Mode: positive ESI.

Spectrum(title=1, pepmass=271.2642, charge="1+", moz=np.array([55.0553, 57.0710, 69.0709, 71.0865, 81.0707, 83.0863, 85.1020, 95.0859, 97.0654, 97.1019, 103.0759, 117.0914, 121.1019, 271.2634]), RelativeIntensity=np.array([0.11, 0.46, 0.19, 0.27, 0.08, 0.14, 0.15, 0.07, 0.04, 0.10, 0.35, 0.20, 0.07, 1.00]), ann=["C4H7+", "C4H9+", "C5H9+", "C5H11+", "C6H9+", "C6H11+", "C6H13+", "C7H11+", "C6H9O+", "C7H13+", "C5H11O2+", "C6H13O2+", "C9H13+", "C17H35O2+ precursor"])
ID: Likely formula C17H34O2 ([M+H]+, ion C17H35O2+). Observed at 3024 s.
Chance of each structure for C17H34O2 [M+H]+: Methyl hexadecanoate, CCCCCCCCCCCCCCCC(=O)OC (0.38); none of these (0.62)

Spectrum(title=2, pepmass=271.2642, charge="1+", moz=np.array([55.0552, 57.0710, 69.0707, 71.0865, 81.0706, 83.0863, 85.1020, 95.0861, 97.0657, 97.1019, 103.0759, 109.1016, 117.0912, 271.2631]), RelativeIntensity=np.array([0.11, 0.52, 0.23, 0.33, 0.09, 0.19, 0.21, 0.10, 0.04, 0.14, 0.40, 0.07, 0.18, 1.00]), ann=["C4H7+", "C4H9+", "C5H9+", "C5H11+", "C6H9+", "C6H11+", "C6H13+", "C7H11+", "C6H9O+", "C7H13+", "C5H11O2+", "C8H13+", "C6H13O2+", "C17H35O2+ precursor"])
ID: Likely formula C17H34O2 ([M+H]+, ion C17H35O2+). Observed at 3026 s.
Chance of each structure for C17H34O2 [M+H]+: Methyl hexadecanoate, CCCCCCCCCCCCCCCC(=O)OC (0.38); none of these (0.62)

Spectrum(title=3, pepmass=271.2641, charge="1+", moz=np.array([55.0553, 57.0710, 69.0708, 71.0865, 81.0707, 83.0863, 85.1019, 97.1016, 103.0760, 117.0913, 121.1017, 131.1068, 135.1168, 271.2633]), RelativeIntensity=np.array([0.09, 0.49, 0.21, 0.36, 0.11, 0.18, 0.17, 0.15, 0.38, 0.20, 0.07, 0.04, 0.04, 1.00]), ann=["C4H7+", "C4H9+", "C5H9+", "C5H11+", "C6H9+", "C6H11+", "C6H13+", "C7H13+", "C5H11O2+", "C6H13O2+", "C9H13+", "C7H15O2+", "C10H15+", "C17H35O2+ precursor"])
ID: Likely formula C17H34O2 ([M+H]+, ion C17H35O2+). Observed at 3027 s.
Chance of each structure for C17H34O2 [M+H]+: Methyl hexadecanoate, CCCCCCCCCCCCCCCC(=O)OC (0.38); none of these (0.62)

Spectrum(title=4, pepmass=271.2643, charge="1+", moz=np.array([55.0553, 57.0710, 69.0708, 71.0865, 81.0707, 83.0864, 85.1020, 97.0653, 97.1019, 103.0760, 117.0914, 121.1012, 125.0960, 271.2632]), RelativeIntensity=np.array([0.13, 0.49, 0.19, 0.35, 0.09, 0.21, 0.15, 0.07, 0.15, 0.36, 0.22, 0.07, 0.07, 1.00]), ann=["C4H7+", "C4H9+", "C5H9+", "C5H11+", "C6H9+", "C6H11+", "C6H13+", "C6H9O+", "C7H13+", "C5H11O2+", "C6H13O2+", "C9H13+", "C8H13O+", "C17H35O2+ precursor"])
ID: Likely formula C17H34O2 ([M+H]+, ion C17H35O2+). Likely class: Fatty Acyls. Observed at 3029 s.
Chance of each structure for C17H34O2 [M+H]+: Methyl hexadecanoate, CCCCCCCCCCCCCCCC(=O)OC (0.38); none of these (0.62)

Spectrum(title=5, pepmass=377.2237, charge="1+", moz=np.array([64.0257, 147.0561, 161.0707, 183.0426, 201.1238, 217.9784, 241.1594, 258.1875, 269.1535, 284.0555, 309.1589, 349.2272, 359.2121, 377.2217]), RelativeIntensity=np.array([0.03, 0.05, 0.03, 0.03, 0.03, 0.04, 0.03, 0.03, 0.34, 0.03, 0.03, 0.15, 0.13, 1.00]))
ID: Unassigned. Observed at 3031 s.

Spectrum(title=6, pepmass=271.2642, charge="1+", moz=np.array([55.0553, 57.0710, 69.0709, 71.0866, 81.0707, 83.0863, 85.1020, 95.0862, 97.1019, 103.0759, 117.0914, 125.0964, 131.1071, 271.2633]), RelativeIntensity=np.array([0.08, 0.50, 0.23, 0.31, 0.05, 0.18, 0.17, 0.08, 0.13, 0.42, 0.21, 0.04, 0.05, 1.00]), ann=["C4H7+", "C4H9+", "C5H9+", "C5H11+", "C6H9+", "C6H11+", "C6H13+", "C7H11+", "C7H13+", "C5H11O2+", "C6H13O2+", "C8H13O+", "C7H15O2+", "C17H35O2+ precursor"])
ID: Likely formula C17H34O2 ([M+H]+, ion C17H35O2+). Observed at 3032 s.
Chance of each structure for C17H34O2 [M+H]+: Methyl hexadecanoate, CCCCCCCCCCCCCCCC(=O)OC (0.38); none of these (0.62)

Spectrum(title=7, pepmass=271.2641, charge="1+", moz=np.array([55.0554, 57.0709, 69.0709, 71.0865, 83.0866, 85.1023, 95.0865, 97.1021, 103.0760, 117.0915, 121.1021, 131.1076, 135.1177, 271.2634]), RelativeIntensity=np.array([0.12, 0.55, 0.20, 0.29, 0.16, 0.14, 0.10, 0.15, 0.44, 0.27, 0.11, 0.10, 0.10, 1.00]), ann=["C4H7+", "C4H9+", "C5H9+", "C5H11+", "C6H11+", "C6H13+", "C7H11+", "C7H13+", "C5H11O2+", "C6H13O2+", "C9H13+", "C7H15O2+", "C10H15+", "C17H35O2+ precursor"])
ID: Likely formula C17H34O2 ([M+H]+, ion C17H35O2+). Likely class: Fatty Acyls. Observed at 3033 s.
Chance of each structure for C17H34O2 [M+H]+: Methyl hexadecanoate, CCCCCCCCCCCCCCCC(=O)OC (0.38); none of these (0.62)

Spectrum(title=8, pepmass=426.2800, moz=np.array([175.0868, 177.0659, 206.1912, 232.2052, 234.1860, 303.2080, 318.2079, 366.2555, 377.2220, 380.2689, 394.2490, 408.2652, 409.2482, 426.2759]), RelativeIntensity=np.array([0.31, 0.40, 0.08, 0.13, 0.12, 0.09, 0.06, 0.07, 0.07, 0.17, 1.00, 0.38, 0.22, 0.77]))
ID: No confident match or formula. Observed at 3035 s.

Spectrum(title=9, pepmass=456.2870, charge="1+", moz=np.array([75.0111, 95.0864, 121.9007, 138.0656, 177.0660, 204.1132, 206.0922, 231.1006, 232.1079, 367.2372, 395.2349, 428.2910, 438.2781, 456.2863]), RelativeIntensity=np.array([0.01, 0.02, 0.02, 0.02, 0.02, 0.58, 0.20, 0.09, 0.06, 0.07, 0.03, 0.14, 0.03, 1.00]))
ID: No annotation. Observed at 3035 s.

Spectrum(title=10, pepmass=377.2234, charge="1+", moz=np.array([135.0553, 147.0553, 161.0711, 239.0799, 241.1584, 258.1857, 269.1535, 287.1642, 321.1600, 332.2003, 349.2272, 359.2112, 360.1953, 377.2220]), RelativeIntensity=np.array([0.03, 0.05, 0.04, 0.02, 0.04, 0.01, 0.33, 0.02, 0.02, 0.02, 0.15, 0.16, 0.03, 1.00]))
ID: Unassigned. Observed at 3038 s.

Spectrum(title=11, pepmass=271.2640, charge="1+", moz=np.array([55.0555, 57.0710, 59.0503, 69.0710, 71.0865, 81.0709, 83.0863, 85.1020, 95.0866, 97.1022, 103.0760, 117.0913, 121.1017, 271.2631]), RelativeIntensity=np.array([0.09, 0.49, 0.04, 0.17, 0.26, 0.11, 0.17, 0.20, 0.08, 0.14, 0.36, 0.24, 0.05, 1.00]), ann=["C4H7+", "C4H9+", "C3H7O+", "C5H9+", "C5H11+", "C6H9+", "C6H11+", "C6H13+", "C7H11+", "C7H13+", "C5H11O2+", "C6H13O2+", "C9H13+", "C17H35O2+ precursor"])
ID: Likely formula C17H34O2 ([M+H]+, ion C17H35O2+). Likely class: Fatty Acyls. Observed at 3038 s.
Chance of each structure for C17H34O2 [M+H]+: Methyl hexadecanoate, CCCCCCCCCCCCCCCC(=O)OC (0.38); none of these (0.62)

Spectrum(title=12, pepmass=271.2639, charge="1+", moz=np.array([55.0553, 57.0709, 69.0708, 71.0864, 81.0708, 83.0864, 85.1020, 95.0862, 97.0657, 97.1020, 103.0759, 111.0807, 117.0915, 271.2632]), RelativeIntensity=np.array([0.09, 0.49, 0.22, 0.34, 0.05, 0.18, 0.13, 0.09, 0.09, 0.13, 0.34, 0.05, 0.18, 1.00]), ann=["C4H7+", "C4H9+", "C5H9+", "C5H11+", "C6H9+", "C6H11+", "C6H13+", "C7H11+", "C6H9O+", "C7H13+", "C5H11O2+", "C7H11O+", "C6H13O2+", "C17H35O2+ precursor"])
ID: Likely formula C17H34O2 ([M+H]+, ion C17H35O2+). Observed at 3041 s.
Chance of each structure for C17H34O2 [M+H]+: Methyl hexadecanoate, CCCCCCCCCCCCCCCC(=O)OC (0.38); none of these (0.62)

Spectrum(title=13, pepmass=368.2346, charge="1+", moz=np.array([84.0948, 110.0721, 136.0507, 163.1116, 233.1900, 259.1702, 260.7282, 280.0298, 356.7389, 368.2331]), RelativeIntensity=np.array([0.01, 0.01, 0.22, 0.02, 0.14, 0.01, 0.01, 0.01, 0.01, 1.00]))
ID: Unknown. Observed at 3043 s.

Spectrum(title=14, pepmass=271.2640, charge="1+", moz=np.array([55.0552, 57.0710, 69.0708, 71.0865, 81.0707, 83.0863, 85.1018, 95.0861, 97.1017, 103.0759, 111.0808, 117.0913, 149.1325, 271.2632]), RelativeIntensity=np.array([0.10, 0.55, 0.19, 0.24, 0.08, 0.21, 0.14, 0.05, 0.13, 0.30, 0.04, 0.25, 0.05, 1.00]), ann=["C4H7+", "C4H9+", "C5H9+", "C5H11+", "C6H9+", "C6H11+", "C6H13+", "C7H11+", "C7H13+", "C5H11O2+", "C7H11O+", "C6H13O2+", "C11H17+", "C17H35O2+ precursor"])
ID: Likely formula C17H34O2 ([M+H]+, ion C17H35O2+). Observed at 3047 s.
Chance of each structure for C17H34O2 [M+H]+: Methyl hexadecanoate, CCCCCCCCCCCCCCCC(=O)OC (0.38); none of these (0.62)

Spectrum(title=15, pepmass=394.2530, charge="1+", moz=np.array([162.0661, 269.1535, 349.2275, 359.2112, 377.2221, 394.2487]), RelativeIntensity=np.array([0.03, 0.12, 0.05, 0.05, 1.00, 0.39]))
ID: Unassigned. Observed at 3047 s.

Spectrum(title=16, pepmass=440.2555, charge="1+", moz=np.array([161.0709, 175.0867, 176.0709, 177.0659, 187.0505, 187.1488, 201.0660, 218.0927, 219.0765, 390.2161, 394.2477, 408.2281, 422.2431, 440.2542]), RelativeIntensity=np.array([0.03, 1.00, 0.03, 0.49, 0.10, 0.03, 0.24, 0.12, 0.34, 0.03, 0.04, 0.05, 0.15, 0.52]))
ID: No annotation. Observed at 3048 s.

Spectrum(title=17, pepmass=271.2639, charge="1+", moz=np.array([55.0552, 57.0710, 67.0551, 69.0708, 71.0864, 83.0864, 85.1020, 97.0654, 97.1017, 103.0760, 109.1017, 117.0915, 135.1167, 271.2631]), RelativeIntensity=np.array([0.10, 0.57, 0.08, 0.19, 0.28, 0.17, 0.13, 0.07, 0.10, 0.35, 0.05, 0.20, 0.07, 1.00]), ann=["C4H7+", "C4H9+", "C5H7+", "C5H9+", "C5H11+", "C6H11+", "C6H13+", "C6H9O+", "C7H13+", "C5H11O2+", "C8H13+", "C6H13O2+", "C10H15+", "C17H35O2+ precursor"])
ID: Likely formula C17H34O2 ([M+H]+, ion C17H35O2+). Observed at 3048 s.
Chance of each structure for C17H34O2 [M+H]+: Methyl hexadecanoate, CCCCCCCCCCCCCCCC(=O)OC (0.38); none of these (0.62)

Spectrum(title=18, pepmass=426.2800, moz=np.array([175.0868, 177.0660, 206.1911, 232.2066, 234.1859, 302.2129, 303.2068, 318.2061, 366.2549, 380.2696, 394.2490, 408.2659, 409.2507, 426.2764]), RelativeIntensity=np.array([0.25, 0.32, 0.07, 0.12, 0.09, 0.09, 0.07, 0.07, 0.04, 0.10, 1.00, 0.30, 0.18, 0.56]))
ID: Unassigned. Observed at 3048 s.

Spectrum(title=19, pepmass=271.2638, charge="1+", moz=np.array([55.0551, 57.0710, 69.0709, 71.0864, 73.0655, 81.0707, 83.0863, 85.1019, 97.1018, 103.0760, 117.0915, 135.1168, 149.1328, 271.2632]), RelativeIntensity=np.array([0.09, 0.57, 0.20, 0.31, 0.07, 0.08, 0.23, 0.16, 0.11, 0.41, 0.18, 0.08, 0.05, 1.00]), ann=["C4H7+", "C4H9+", "C5H9+", "C5H11+", "C4H9O+", "C6H9+", "C6H11+", "C6H13+", "C7H13+", "C5H11O2+", "C6H13O2+", "C10H15+", "C11H17+", "C17H35O2+ precursor"])
ID: Likely formula C17H34O2 ([M+H]+, ion C17H35O2+). Observed at 3051 s.
Chance of each structure for C17H34O2 [M+H]+: Methyl hexadecanoate, CCCCCCCCCCCCCCCC(=O)OC (0.38); none of these (0.62)

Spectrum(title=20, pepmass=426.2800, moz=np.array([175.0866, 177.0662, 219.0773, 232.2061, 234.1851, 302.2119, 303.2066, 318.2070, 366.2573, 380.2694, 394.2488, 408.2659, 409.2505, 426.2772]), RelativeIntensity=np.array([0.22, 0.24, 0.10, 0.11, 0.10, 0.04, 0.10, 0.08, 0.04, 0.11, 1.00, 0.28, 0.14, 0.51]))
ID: Unknown. Observed at 3051 s.

Spectrum(title=21, pepmass=271.2638, charge="1+", moz=np.array([55.0553, 57.0710, 69.0709, 71.0864, 83.0864, 85.1018, 95.0864, 97.0655, 97.1020, 103.0760, 117.0913, 121.1013, 135.1171, 271.2631]), RelativeIntensity=np.array([0.09, 0.56, 0.25, 0.30, 0.12, 0.16, 0.09, 0.08, 0.11, 0.33, 0.21, 0.09, 0.08, 1.00]), ann=["C4H7+", "C4H9+", "C5H9+", "C5H11+", "C6H11+", "C6H13+", "C7H11+", "C6H9O+", "C7H13+", "C5H11O2+", "C6H13O2+", "C9H13+", "C10H15+", "C17H35O2+ precursor"])
ID: Likely formula C17H34O2 ([M+H]+, ion C17H35O2+). Likely class: Fatty Acyls. Observed at 3052 s.
Chance of each structure for C17H34O2 [M+H]+: Methyl hexadecanoate, CCCCCCCCCCCCCCCC(=O)OC (0.38); none of these (0.62)

Spectrum(title=22, pepmass=271.2638, charge="1+", moz=np.array([55.0553, 57.0709, 69.0708, 71.0864, 81.0707, 83.0864, 85.1021, 95.0862, 97.1019, 103.0759, 111.0809, 117.0915, 131.1070, 271.2632]), RelativeIntensity=np.array([0.09, 0.51, 0.17, 0.28, 0.11, 0.20, 0.10, 0.05, 0.13, 0.36, 0.05, 0.21, 0.07, 1.00]), ann=["C4H7+", "C4H9+", "C5H9+", "C5H11+", "C6H9+", "C6H11+", "C6H13+", "C7H11+", "C7H13+", "C5H11O2+", "C7H11O+", "C6H13O2+", "C7H15O2+", "C17H35O2+ precursor"])
ID: Likely formula C17H34O2 ([M+H]+, ion C17H35O2+). Observed at 3053 s.
Chance of each structure for C17H34O2 [M+H]+: Methyl hexadecanoate, CCCCCCCCCCCCCCCC(=O)OC (0.38); none of these (0.62)

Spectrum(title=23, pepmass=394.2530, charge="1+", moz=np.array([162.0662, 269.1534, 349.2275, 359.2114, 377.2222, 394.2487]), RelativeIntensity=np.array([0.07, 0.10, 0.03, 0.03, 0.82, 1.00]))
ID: Unknown. Observed at 3054 s.

Spectrum(title=24, pepmass=271.2638, charge="1+", moz=np.array([55.0552, 57.0710, 69.0708, 71.0866, 81.0708, 83.0862, 85.1020, 89.0605, 95.0862, 97.1018, 103.0759, 117.0915, 121.1018, 271.2632]), RelativeIntensity=np.array([0.13, 0.62, 0.28, 0.27, 0.08, 0.21, 0.16, 0.04, 0.10, 0.13, 0.41, 0.22, 0.09, 1.00]), ann=["C4H7+", "C4H9+", "C5H9+", "C5H11+", "C6H9+", "C6H11+", "C6H13+", "", "C7H11+", "C7H13+", "C5H11O2+", "C6H13O2+", "C9H13+", "C17H35O2+ precursor"])
ID: Likely formula C17H34O2 ([M+H]+, ion C17H35O2+). Likely class: Fatty Acyls. Observed at 3054 s.
Chance of each structure for C17H34O2 [M+H]+: Methyl hexadecanoate, CCCCCCCCCCCCCCCC(=O)OC (0.38); none of these (0.62)

Spectrum(title=25, pepmass=271.2637, charge="1+", moz=np.array([55.0552, 57.0710, 69.0709, 71.0865, 83.0862, 85.1020, 89.0606, 95.0863, 97.0654, 97.1020, 103.0760, 117.0919, 121.1015, 271.2632]), RelativeIntensity=np.array([0.12, 0.51, 0.21, 0.28, 0.18, 0.17, 0.04, 0.07, 0.04, 0.14, 0.35, 0.16, 0.04, 1.00]), ann=["C4H7+", "C4H9+", "C5H9+", "C5H11+", "C6H11+", "C6H13+", "", "C7H11+", "C6H9O+", "C7H13+", "C5H11O2+", "C6H13O2+", "C9H13+", "C17H35O2+ precursor"])
ID: Likely formula C17H34O2 ([M+H]+, ion C17H35O2+). Likely class: Fatty Acyls. Observed at 3056 s.
Chance of each structure for C17H34O2 [M+H]+: Methyl hexadecanoate, CCCCCCCCCCCCCCCC(=O)OC (0.38); none of these (0.62)

Spectrum(title=26, pepmass=271.2638, charge="1+", moz=np.array([55.0554, 57.0710, 69.0709, 71.0864, 73.0659, 81.0709, 83.0863, 85.1021, 95.0863, 97.1018, 103.0759, 117.0913, 131.1069, 271.2633]), RelativeIntensity=np.array([0.11, 0.44, 0.22, 0.28, 0.07, 0.09, 0.18, 0.14, 0.08, 0.17, 0.32, 0.20, 0.07, 1.00]), ann=["C4H7+", "C4H9+", "C5H9+", "C5H11+", "C4H9O+", "C6H9+", "C6H11+", "C6H13+", "C7H11+", "C7H13+", "C5H11O2+", "C6H13O2+", "C7H15O2+", "C17H35O2+ precursor"])
ID: Likely formula C17H34O2 ([M+H]+, ion C17H35O2+). Likely class: Fatty Acyls. Observed at 3057 s.
Chance of each structure for C17H34O2 [M+H]+: Methyl hexadecanoate, CCCCCCCCCCCCCCCC(=O)OC (0.38); none of these (0.62)

Spectrum(title=27, pepmass=271.2638, charge="1+", moz=np.array([55.0552, 57.0709, 69.0708, 71.0865, 81.0706, 83.0864, 85.1021, 95.0860, 97.1018, 103.0760, 117.0914, 131.1066, 135.1169, 271.2632]), RelativeIntensity=np.array([0.12, 0.45, 0.21, 0.33, 0.08, 0.22, 0.16, 0.09, 0.13, 0.38, 0.22, 0.07, 0.07, 1.00]), ann=["C4H7+", "C4H9+", "C5H9+", "C5H11+", "C6H9+", "C6H11+", "C6H13+", "C7H11+", "C7H13+", "C5H11O2+", "C6H13O2+", "C7H15O2+", "C10H15+", "C17H35O2+ precursor"])
ID: Likely formula C17H34O2 ([M+H]+, ion C17H35O2+). Likely class: Fatty Acyls. Observed at 3058 s.
Chance of each structure for C17H34O2 [M+H]+: Methyl hexadecanoate, CCCCCCCCCCCCCCCC(=O)OC (0.38); none of these (0.62)

Spectrum(title=28, pepmass=271.2637, charge="1+", moz=np.array([55.0552, 57.0710, 69.0709, 71.0865, 81.0708, 83.0862, 85.1019, 89.0604, 97.0654, 97.1018, 103.0760, 117.0914, 131.1065, 271.2632]), RelativeIntensity=np.array([0.14, 0.56, 0.23, 0.29, 0.09, 0.17, 0.16, 0.07, 0.09, 0.11, 0.38, 0.22, 0.04, 1.00]), ann=["C4H7+", "C4H9+", "C5H9+", "C5H11+", "C6H9+", "C6H11+", "C6H13+", "", "C6H9O+", "C7H13+", "C5H11O2+", "C6H13O2+", "C7H15O2+", "C17H35O2+ precursor"])
ID: Likely formula C17H34O2 ([M+H]+, ion C17H35O2+). Observed at 3061 s.
Chance of each structure for C17H34O2 [M+H]+: Methyl hexadecanoate, CCCCCCCCCCCCCCCC(=O)OC (0.38); none of these (0.62)

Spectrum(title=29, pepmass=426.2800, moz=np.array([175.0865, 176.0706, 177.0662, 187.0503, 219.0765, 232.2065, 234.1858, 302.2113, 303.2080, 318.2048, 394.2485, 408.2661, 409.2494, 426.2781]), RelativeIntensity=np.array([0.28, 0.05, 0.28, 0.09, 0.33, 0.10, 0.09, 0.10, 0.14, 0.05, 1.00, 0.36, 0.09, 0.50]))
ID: Unassigned. Observed at 3061 s.

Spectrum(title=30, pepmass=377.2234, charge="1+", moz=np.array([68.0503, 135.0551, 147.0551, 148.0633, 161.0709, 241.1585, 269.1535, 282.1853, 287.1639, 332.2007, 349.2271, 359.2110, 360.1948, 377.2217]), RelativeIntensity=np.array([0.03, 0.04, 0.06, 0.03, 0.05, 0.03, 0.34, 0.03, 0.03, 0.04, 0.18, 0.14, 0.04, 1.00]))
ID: No confident match or formula. Observed at 3063 s.

Spectrum(title=31, pepmass=271.2637, charge="1+", moz=np.array([55.0553, 57.0710, 69.0709, 71.0864, 81.0707, 83.0862, 85.1020, 89.0605, 95.0862, 97.1018, 103.0760, 117.0914, 121.1017, 271.2632]), RelativeIntensity=np.array([0.08, 0.50, 0.21, 0.29, 0.08, 0.16, 0.14, 0.04, 0.08, 0.12, 0.40, 0.18, 0.08, 1.00]), ann=["C4H7+", "C4H9+", "C5H9+", "C5H11+", "C6H9+", "C6H11+", "C6H13+", "", "C7H11+", "C7H13+", "C5H11O2+", "C6H13O2+", "C9H13+", "C17H35O2+ precursor"])
ID: Likely formula C17H34O2 ([M+H]+, ion C17H35O2+). Likely class: Fatty Acyls. Observed at 3064 s.
Chance of each structure for C17H34O2 [M+H]+: Methyl hexadecanoate, CCCCCCCCCCCCCCCC(=O)OC (0.38); none of these (0.62)

Spectrum(title=32, pepmass=271.2638, charge="1+", moz=np.array([55.0552, 57.0710, 69.0709, 71.0865, 81.0705, 83.0863, 85.1021, 95.0862, 97.1017, 103.0760, 117.0913, 121.1017, 149.1327, 271.2632]), RelativeIntensity=np.array([0.10, 0.54, 0.25, 0.34, 0.09, 0.19, 0.20, 0.08, 0.10, 0.34, 0.19, 0.05, 0.04, 1.00]), ann=["C4H7+", "C4H9+", "C5H9+", "C5H11+", "C6H9+", "C6H11+", "C6H13+", "C7H11+", "C7H13+", "C5H11O2+", "C6H13O2+", "C9H13+", "C11H17+", "C17H35O2+ precursor"])
ID: Likely formula C17H34O2 ([M+H]+, ion C17H35O2+). Observed at 3070 s.
Chance of each structure for C17H34O2 [M+H]+: Methyl hexadecanoate, CCCCCCCCCCCCCCCC(=O)OC (0.38); none of these (0.62)

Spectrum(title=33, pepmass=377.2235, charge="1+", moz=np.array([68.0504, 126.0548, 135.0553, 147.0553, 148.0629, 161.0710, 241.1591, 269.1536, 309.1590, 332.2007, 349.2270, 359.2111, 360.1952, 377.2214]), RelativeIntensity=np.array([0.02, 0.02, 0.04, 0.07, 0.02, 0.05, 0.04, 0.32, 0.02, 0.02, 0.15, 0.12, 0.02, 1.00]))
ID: Unknown. Observed at 3071 s.

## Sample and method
Sample origin: Streptomyces coelicolor
Instrument: Diones UltiMate 3000
Preparation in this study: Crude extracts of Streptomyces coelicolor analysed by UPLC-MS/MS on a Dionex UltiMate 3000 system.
Study: Streptomyces data August 2019
